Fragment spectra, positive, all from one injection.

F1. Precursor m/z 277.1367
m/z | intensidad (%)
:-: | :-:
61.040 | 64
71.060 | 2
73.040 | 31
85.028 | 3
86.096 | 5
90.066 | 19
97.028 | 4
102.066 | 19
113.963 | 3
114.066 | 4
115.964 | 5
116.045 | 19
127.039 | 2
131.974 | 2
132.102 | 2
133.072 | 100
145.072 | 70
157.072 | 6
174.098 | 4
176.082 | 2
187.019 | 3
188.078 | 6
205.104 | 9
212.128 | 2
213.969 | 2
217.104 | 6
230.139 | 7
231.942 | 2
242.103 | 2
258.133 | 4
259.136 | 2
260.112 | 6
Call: Fragments: 145.072 C4H9N4O2+, 102.066 C3H8N3O+, 73.040 C2H5N2O+. C7H17N8O4+; most likely C7H16N8O4 as [M+H]+. No structure assigned. Eluted at 0.4 min.
Candidates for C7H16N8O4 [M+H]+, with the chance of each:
Trimethylenetetraurea, NC(=O)NCNC(=O)NCNC(=O)NCNC(N)=O 13%
NC(=O)NCN(CN(CNC(N)=O)C(N)=O)C(N)=O (in silico) 4%
other 83%

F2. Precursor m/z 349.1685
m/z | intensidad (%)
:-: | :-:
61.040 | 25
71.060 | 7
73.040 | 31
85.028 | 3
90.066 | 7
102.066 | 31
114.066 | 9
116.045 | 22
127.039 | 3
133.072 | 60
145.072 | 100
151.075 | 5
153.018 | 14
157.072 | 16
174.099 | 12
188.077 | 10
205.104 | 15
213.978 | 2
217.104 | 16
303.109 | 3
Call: Fragments: 145.072 C4H9N4O2+, 102.066 C3H8N3O+, 73.040 C2H5N2O+. C9H21N10O5+; most likely C9H20N10O5 as [M+H]+. No structure assigned. Eluted at 0.4 min.

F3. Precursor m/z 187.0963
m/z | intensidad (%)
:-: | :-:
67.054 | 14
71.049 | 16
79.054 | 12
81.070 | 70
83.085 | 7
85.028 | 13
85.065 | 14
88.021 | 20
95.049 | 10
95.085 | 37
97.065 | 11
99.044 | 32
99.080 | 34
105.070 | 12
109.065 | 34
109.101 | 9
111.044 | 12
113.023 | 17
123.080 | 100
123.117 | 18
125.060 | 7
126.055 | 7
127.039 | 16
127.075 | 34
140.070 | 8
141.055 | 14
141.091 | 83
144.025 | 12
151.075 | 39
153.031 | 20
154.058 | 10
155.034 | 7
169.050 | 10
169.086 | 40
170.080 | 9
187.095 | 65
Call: Not annotated. Eluted at 0.5 min.

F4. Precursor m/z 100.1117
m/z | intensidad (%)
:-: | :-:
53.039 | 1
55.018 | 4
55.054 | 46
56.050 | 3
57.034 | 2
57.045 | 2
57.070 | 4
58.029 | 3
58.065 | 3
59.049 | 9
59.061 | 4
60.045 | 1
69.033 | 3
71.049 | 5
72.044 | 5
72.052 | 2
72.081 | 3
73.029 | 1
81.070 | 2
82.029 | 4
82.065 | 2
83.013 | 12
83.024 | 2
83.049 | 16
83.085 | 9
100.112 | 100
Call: The ion is C6H14N+. Eluted at 1.0 min.

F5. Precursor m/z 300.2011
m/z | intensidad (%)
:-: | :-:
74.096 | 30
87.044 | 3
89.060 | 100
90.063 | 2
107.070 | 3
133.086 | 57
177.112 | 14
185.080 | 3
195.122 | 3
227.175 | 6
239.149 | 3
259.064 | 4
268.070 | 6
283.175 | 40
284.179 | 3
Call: Fragment formulas: 283.175 C12H27O7+, 133.086 C6H13O3+, 89.060 C4H9O2+. The ion is C12H30NO7+. Class: Organooxygen compounds. Eluted at 1.0 min.

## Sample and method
Source given for the study: built environment
Mass spectrometer: Q Exactive
Material: cloth surface swab
Surface location: floor_addIfOfficeOrLab
Extract: 50% ethanol
Setting: office building
Method: C18 positive ESI Q Exactive Plus
Data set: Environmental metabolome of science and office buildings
